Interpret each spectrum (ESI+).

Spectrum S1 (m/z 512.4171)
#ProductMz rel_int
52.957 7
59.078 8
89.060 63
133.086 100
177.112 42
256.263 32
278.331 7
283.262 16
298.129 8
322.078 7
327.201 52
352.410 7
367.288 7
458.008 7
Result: Ion formula C26H58NO8+; adduct and structure open. Class: Organooxygen compounds.
Assigned peaks: 327.201: C14H31O8+; 256.263: C16H34NO+; 177.112: C8H17O4+; 133.086: C6H13O3+; 89.060: C4H9O2+

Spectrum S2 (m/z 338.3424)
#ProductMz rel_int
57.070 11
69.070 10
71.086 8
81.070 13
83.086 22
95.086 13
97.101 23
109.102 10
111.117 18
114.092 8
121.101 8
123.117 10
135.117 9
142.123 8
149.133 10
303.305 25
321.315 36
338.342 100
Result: [M+H]+ of FA 22:1 amide, C22H43NO; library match, given at the level the spectrum supports. Belongs to fatty acid amide.
Assigned peaks: 338.342: C22H44NO+ (precursor); 321.315: C22H41O+ loss of NH3; 303.305: C22H39+ loss of H2O + NH3; 149.133: C11H17+; 142.123: C8H16NO+; 135.117: C10H15+; 123.117: C9H15+; 121.101: C9H13+; 114.092: C6H12NO+; 111.117: C8H15+; 109.102: C8H13+; 97.101: C7H13+; 95.086: C7H11+; 83.086: C6H11+; 81.070: C6H9+; 71.086: C5H11+; 69.070: C5H9+; 57.070: C4H9+

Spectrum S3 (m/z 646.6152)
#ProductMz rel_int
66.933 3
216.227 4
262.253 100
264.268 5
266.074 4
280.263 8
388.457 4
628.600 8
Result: Ion C42H80NO3+, likely [M+H]+ of C42H79NO3; structure open. Class: Fatty Acyls.
Assigned peaks: 280.263: C18H34NO+; 264.268: C18H34N+; 262.253: C18H32N+

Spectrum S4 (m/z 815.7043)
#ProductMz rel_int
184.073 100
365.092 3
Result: SM 42:1;O2, C47H95N2O6P, [M+H]+; sphingomyelin by its class-specific fragments.
Assigned peaks: 184.073: C5H15NO4P+

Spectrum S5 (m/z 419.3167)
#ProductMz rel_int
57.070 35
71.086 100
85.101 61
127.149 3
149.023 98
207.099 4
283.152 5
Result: Formula only (level 4): C26H42O4, [M+H]+.
Assigned peaks: 149.023: C8H5O3+; 85.101: C6H13+; 71.086: C5H11+; 57.070: C4H9+

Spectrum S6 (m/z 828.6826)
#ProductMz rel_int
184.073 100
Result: ether phosphatidylcholine; PC O-40:2; C48H94NO7P; [M+H]+.
Assigned peaks: 184.073: C5H15NO4P+

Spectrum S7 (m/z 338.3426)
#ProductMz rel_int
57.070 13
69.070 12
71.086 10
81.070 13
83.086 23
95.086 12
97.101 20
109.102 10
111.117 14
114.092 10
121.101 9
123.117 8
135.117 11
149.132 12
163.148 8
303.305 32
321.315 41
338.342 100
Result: Lipid FA 22:1 amide (C22H43NO, [M+H]+), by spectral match. (fatty acid amide).
Assigned peaks: 338.342: C22H44NO+ (precursor); 321.315: C22H41O+ loss of NH3; 303.305: C22H39+ loss of H2O + NH3; 163.148: C12H19+; 149.132: C11H17+; 135.117: C10H15+; 123.117: C9H15+; 121.101: C9H13+; 114.092: C6H12NO+; 111.117: C8H15+; 109.102: C8H13+; 97.101: C7H13+; 95.086: C7H11+; 83.086: C6H11+; 81.070: C6H9+; 71.086: C5H11+; 69.070: C5H9+; 57.070: C4H9+

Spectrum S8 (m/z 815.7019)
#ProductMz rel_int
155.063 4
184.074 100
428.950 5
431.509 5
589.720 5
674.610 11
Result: sphingomyelin; SM 42:1;O2; C47H95N2O6P; [M+H]+.
Assigned peaks: 184.074: C5H15NO4P+

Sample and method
Sample origin: Homo sapiens
Mass spectrometer: Thermo Q Exactive Orbitrap
Sample metadata: extract: butanol-methanol 1:1; material: prostate cancer cells; genotype: wild type control; strain: 22Rv1; condition: 22rv1_CTL; chromatography: Reversed phase; Acquity CSH C18 (100 x 2.1mm, 1.7um)
Study: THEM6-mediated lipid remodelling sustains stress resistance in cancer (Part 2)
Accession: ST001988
